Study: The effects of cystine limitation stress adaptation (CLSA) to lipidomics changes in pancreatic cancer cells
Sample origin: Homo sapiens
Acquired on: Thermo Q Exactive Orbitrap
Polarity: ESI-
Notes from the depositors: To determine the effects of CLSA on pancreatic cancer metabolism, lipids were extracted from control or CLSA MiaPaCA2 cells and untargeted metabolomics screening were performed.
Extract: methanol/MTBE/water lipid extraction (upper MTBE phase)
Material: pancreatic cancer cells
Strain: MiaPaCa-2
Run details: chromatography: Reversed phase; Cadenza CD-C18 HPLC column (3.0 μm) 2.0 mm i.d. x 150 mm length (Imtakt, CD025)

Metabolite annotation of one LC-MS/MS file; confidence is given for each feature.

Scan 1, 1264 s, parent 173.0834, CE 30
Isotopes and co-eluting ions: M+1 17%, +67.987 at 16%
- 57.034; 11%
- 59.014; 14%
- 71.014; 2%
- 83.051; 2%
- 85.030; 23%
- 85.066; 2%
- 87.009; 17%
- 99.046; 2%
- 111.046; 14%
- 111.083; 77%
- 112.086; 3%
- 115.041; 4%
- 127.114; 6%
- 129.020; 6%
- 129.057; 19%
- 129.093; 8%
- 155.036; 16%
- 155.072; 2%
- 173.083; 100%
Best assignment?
Peaks explained: 129.057 C6H9O3-, 111.083 C7H11O-, 87.009 C3H3O3-, 85.030 C4H5O2-. Likely formula C8H14O4 ([M-H]-, ion C8H13O4-).

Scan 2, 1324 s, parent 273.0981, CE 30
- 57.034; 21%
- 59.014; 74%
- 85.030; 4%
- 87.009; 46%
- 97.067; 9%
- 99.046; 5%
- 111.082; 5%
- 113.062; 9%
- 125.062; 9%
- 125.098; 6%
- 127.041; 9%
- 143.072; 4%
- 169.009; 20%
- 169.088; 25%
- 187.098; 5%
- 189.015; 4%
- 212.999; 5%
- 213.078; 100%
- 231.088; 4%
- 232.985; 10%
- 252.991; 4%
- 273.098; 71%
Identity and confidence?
Assigned ions: 213.078 C10H13O5-, 169.088 C9H13O3-, 127.041 C6H7O3-, 87.009 C3H3O3-, 59.014 C2H3O2-, 57.034 C3H5O-. The ion is C12H17O7-.

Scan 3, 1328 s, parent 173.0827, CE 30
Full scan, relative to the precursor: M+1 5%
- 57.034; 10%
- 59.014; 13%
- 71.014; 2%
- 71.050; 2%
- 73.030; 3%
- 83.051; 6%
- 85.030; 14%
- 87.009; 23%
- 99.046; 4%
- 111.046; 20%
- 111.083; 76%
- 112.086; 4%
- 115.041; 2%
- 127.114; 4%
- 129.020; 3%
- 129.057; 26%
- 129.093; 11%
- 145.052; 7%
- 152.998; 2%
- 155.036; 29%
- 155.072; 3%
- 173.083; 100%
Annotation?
Assigned ions: 129.057 C6H9O3-, 111.083 C7H11O-, 87.009 C3H3O3-, 85.030 C4H5O2-. Likely formula C8H14O4 ([M-H]-, ion C8H13O4-).

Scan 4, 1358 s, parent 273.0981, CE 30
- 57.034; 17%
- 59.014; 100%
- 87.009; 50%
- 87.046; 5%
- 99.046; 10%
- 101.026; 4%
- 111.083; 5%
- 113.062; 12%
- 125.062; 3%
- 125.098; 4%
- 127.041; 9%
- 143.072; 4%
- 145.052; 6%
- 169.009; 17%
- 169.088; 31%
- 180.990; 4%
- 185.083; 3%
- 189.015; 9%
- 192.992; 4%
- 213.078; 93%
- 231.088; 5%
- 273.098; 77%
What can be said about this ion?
Assigned ions: 213.078 C10H13O5-, 87.009 C3H3O3-, 59.014 C2H3O2-. The ion is C12H17O7-.

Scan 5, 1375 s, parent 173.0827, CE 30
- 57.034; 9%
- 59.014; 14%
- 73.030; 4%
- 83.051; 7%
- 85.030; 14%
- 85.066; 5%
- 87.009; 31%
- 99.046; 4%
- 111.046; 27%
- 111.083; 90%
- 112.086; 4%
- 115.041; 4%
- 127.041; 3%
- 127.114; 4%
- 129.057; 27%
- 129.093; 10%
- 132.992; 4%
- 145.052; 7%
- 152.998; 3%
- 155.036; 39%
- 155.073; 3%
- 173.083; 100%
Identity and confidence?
Fragment formulas: 129.057 C6H9O3-, 111.083 C7H11O-, 87.009 C3H3O3-. Likely formula C8H14O4 ([M-H]-, ion C8H13O4-).

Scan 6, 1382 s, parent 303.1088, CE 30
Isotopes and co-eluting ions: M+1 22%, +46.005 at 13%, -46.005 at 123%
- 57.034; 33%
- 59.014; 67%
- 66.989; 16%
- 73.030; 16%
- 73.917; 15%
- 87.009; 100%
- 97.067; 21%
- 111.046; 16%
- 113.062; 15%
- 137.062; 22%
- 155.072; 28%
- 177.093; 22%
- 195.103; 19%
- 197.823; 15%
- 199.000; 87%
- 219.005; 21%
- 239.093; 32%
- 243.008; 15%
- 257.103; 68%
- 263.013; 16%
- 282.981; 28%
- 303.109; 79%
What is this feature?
Fragment formulas: 257.103 C12H17O6-, 87.009 C3H3O3-. The ion is C13H19O8-.

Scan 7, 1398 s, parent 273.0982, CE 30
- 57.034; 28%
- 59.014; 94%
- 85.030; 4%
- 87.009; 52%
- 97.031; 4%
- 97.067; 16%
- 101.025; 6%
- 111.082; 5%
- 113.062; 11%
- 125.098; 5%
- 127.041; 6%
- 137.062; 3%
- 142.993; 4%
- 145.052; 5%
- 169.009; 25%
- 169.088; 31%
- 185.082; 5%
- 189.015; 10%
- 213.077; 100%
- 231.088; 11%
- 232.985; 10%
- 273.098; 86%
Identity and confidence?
Peaks explained: 213.077 C10H13O5-, 59.014 C2H3O2-. The ion is C12H17O7-.

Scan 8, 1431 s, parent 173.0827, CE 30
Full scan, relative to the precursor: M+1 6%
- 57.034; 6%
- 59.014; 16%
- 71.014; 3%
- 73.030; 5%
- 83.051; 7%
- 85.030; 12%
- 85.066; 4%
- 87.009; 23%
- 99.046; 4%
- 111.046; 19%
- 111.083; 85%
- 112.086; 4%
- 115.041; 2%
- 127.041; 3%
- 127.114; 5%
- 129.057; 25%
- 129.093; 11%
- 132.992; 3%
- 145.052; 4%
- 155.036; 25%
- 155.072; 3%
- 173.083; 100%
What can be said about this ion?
Peaks explained: 129.057 C6H9O3-, 111.083 C7H11O-, 111.046 C6H7O2-, 87.009 C3H3O3-. Likely formula C8H14O4 ([M-H]-, ion C8H13O4-).

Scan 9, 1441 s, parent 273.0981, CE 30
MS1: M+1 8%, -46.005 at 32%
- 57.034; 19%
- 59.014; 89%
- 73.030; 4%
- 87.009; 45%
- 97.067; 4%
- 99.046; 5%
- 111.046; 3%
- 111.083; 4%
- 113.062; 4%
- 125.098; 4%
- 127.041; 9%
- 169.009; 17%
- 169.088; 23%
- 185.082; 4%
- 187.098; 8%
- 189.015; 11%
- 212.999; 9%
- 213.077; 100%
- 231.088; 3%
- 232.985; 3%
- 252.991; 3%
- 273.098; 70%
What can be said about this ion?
Assigned ions: 213.077 C10H13O5-, 187.098 C9H15O4-, 169.088 C9H13O3-, 87.009 C3H3O3-, 59.014 C2H3O2-, 57.034 C3H5O-. The ion is C12H17O7-.

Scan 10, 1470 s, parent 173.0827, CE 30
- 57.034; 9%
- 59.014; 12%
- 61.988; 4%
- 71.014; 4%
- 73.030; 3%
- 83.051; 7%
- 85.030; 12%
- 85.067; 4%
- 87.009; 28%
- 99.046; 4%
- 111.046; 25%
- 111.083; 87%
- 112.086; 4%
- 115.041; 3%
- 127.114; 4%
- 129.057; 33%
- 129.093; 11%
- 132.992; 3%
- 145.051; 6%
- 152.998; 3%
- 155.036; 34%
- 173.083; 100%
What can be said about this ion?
Main product ions: 129.057 C6H9O3-, 111.083 C7H11O-, 87.009 C3H3O3-. Likely formula C8H14O4 ([M-H]-, ion C8H13O4-).

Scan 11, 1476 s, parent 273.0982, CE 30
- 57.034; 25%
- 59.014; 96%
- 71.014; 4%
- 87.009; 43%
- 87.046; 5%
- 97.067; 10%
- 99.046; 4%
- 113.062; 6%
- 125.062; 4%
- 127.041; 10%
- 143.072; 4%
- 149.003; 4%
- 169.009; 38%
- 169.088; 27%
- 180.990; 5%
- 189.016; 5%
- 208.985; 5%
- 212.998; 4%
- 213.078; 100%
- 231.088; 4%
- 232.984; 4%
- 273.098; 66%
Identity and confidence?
Assigned ions: 213.078 C10H13O5-, 87.009 C3H3O3-, 59.014 C2H3O2-. The ion is C12H17O7-.

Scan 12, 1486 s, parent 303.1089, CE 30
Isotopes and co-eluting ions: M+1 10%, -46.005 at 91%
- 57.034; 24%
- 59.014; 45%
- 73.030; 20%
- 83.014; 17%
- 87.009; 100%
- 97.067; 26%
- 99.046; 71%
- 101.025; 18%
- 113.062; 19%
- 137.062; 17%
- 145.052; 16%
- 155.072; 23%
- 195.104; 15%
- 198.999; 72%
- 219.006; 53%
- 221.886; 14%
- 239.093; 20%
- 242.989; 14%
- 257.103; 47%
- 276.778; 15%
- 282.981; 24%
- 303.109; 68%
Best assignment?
Fragment formulas: 257.103 C12H17O6-, 155.072 C8H11O3-, 99.046 C5H7O2-, 87.009 C3H3O3-, 59.014 C2H3O2-, 57.034 C3H5O-. The ion is C13H19O8-.

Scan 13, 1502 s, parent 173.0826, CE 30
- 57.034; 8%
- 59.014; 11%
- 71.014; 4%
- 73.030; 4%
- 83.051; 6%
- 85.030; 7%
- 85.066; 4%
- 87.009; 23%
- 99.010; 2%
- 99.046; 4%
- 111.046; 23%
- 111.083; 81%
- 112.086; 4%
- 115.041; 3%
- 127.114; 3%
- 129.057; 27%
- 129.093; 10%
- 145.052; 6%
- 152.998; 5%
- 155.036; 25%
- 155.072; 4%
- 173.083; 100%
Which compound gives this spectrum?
Main product ions: 129.093 C7H13O2-, 111.083 C7H11O-, 87.009 C3H3O3-, 59.014 C2H3O2-. Likely formula C8H14O4 ([M-H]-, ion C8H13O4-).

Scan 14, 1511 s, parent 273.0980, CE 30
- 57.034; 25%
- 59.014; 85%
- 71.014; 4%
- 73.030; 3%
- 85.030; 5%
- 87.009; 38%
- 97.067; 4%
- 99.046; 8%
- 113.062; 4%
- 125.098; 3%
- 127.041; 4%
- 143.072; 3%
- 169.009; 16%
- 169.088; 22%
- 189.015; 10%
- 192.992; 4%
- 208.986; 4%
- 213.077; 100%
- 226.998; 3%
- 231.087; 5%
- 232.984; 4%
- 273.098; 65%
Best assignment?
Fragments: 213.077 C10H13O5-, 169.088 C9H13O3-, 99.046 C5H7O2-, 87.009 C3H3O3-, 59.014 C2H3O2-, 57.034 C3H5O-. The ion is C12H17O7-.

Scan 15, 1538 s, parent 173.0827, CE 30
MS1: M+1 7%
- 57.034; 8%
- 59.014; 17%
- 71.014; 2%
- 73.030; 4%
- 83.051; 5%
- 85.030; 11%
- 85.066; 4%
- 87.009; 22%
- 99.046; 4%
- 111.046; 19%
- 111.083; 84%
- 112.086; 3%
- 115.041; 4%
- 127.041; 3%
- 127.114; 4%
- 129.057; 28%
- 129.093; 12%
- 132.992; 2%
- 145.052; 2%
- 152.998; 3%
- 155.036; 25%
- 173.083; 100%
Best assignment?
Assigned ions: 129.057 C6H9O3-, 111.083 C7H11O-, 111.046 C6H7O2-, 87.009 C3H3O3-, 85.030 C4H5O2-, 59.014 C2H3O2-. Likely formula C8H14O4 ([M-H]-, ion C8H13O4-).

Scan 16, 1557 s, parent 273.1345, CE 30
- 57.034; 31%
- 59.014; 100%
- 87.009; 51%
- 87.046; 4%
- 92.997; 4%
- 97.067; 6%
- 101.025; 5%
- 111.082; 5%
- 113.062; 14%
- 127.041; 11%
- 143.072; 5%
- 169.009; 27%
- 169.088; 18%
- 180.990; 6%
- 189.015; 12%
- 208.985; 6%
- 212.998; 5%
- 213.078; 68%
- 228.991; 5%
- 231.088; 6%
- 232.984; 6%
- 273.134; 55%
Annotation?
Fragments: 213.078 C10H13O5-, 169.088 C9H13O3-, 127.041 C6H7O3-, 87.009 C3H3O3-, 59.014 C2H3O2-, 57.034 C3H5O-. The ion is C13H21O6-.

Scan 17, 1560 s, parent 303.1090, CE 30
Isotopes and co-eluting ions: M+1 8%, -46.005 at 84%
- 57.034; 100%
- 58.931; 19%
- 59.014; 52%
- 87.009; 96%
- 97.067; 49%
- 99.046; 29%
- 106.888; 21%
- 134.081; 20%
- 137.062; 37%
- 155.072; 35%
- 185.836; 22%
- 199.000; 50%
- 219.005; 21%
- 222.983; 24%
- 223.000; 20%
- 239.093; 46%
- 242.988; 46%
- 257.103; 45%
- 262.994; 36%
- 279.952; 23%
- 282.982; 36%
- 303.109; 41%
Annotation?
Main product ions: 87.009 C3H3O3-, 59.014 C2H3O2-, 57.034 C3H5O-. The ion is C13H19O8-.

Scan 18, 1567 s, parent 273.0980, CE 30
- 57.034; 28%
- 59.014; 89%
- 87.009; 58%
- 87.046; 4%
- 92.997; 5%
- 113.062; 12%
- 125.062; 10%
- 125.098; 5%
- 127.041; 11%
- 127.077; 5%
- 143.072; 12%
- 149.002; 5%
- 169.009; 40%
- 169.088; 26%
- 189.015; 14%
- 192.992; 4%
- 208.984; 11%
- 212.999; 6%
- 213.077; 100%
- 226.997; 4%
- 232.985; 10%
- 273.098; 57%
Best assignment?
Fragment formulas: 213.077 C10H13O5-, 59.014 C2H3O2-. The ion is C12H17O7-.

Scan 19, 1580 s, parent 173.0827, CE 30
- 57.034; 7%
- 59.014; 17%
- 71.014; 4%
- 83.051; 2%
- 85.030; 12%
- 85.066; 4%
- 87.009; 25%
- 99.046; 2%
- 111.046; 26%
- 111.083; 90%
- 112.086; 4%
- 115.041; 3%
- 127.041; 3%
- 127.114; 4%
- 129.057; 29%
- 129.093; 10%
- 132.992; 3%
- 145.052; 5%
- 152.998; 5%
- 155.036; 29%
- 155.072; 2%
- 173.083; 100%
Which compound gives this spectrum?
Fragments: 129.057 C6H9O3-, 111.083 C7H11O-, 111.046 C6H7O2-, 87.009 C3H3O3-. Likely formula C8H14O4 ([M-H]-, ion C8H13O4-).

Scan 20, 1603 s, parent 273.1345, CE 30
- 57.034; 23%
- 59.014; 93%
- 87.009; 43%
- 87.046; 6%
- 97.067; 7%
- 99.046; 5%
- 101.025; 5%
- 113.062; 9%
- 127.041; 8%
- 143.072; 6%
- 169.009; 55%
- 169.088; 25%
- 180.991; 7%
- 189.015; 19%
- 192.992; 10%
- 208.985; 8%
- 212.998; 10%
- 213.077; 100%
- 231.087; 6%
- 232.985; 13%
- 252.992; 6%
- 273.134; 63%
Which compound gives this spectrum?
Assigned ions: 213.077 C10H13O5-, 59.014 C2H3O2-. The ion is C13H21O6-.

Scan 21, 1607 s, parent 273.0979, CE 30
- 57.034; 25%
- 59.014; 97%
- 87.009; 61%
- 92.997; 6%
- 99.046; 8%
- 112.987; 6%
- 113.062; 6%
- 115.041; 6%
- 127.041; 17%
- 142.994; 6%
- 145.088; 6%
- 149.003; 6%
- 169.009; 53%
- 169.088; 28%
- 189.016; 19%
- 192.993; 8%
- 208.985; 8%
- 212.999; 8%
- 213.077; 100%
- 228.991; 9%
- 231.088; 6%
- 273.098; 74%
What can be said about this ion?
Assigned ions: 213.077 C10H13O5-, 87.009 C3H3O3-, 59.014 C2H3O2-. The ion is C12H17O7-.

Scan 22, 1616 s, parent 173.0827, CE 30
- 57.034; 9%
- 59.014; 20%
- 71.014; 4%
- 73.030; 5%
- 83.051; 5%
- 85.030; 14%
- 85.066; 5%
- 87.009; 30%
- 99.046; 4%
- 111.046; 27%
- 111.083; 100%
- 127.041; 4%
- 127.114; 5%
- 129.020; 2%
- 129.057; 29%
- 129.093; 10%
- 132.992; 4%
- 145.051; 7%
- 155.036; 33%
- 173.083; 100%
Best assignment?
Main product ions: 129.057 C6H9O3-, 111.083 C7H11O-, 87.009 C3H3O3-. Likely formula C8H14O4 ([M-H]-, ion C8H13O4-).

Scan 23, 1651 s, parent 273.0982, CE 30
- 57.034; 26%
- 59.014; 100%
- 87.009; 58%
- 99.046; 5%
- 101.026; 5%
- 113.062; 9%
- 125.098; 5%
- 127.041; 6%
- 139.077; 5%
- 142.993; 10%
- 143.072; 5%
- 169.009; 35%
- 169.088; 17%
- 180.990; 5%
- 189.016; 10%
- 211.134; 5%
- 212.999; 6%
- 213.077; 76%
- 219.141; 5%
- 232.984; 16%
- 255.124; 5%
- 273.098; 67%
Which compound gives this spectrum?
Assigned ions: 213.077 C10H13O5-, 87.009 C3H3O3-, 59.014 C2H3O2-, 57.034 C3H5O-. The ion is C12H17O7-.

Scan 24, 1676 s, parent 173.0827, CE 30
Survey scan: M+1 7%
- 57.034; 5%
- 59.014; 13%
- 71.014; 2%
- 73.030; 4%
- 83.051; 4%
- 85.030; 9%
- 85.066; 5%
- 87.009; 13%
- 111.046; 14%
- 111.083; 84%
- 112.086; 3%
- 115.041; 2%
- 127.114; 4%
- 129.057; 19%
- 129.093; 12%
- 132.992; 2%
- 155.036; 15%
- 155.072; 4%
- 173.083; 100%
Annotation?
Likely formula C8H14O4 ([M-H]-, ion C8H13O4-).

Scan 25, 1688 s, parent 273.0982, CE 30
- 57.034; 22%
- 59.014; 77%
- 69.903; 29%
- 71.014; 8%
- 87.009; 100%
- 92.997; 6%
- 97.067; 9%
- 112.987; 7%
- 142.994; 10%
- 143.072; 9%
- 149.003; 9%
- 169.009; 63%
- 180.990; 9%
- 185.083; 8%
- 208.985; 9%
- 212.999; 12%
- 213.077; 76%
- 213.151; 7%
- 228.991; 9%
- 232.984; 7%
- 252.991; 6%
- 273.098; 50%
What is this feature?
Peaks explained: 87.009 C3H3O3-, 59.014 C2H3O2-. The ion is C12H17O7-.
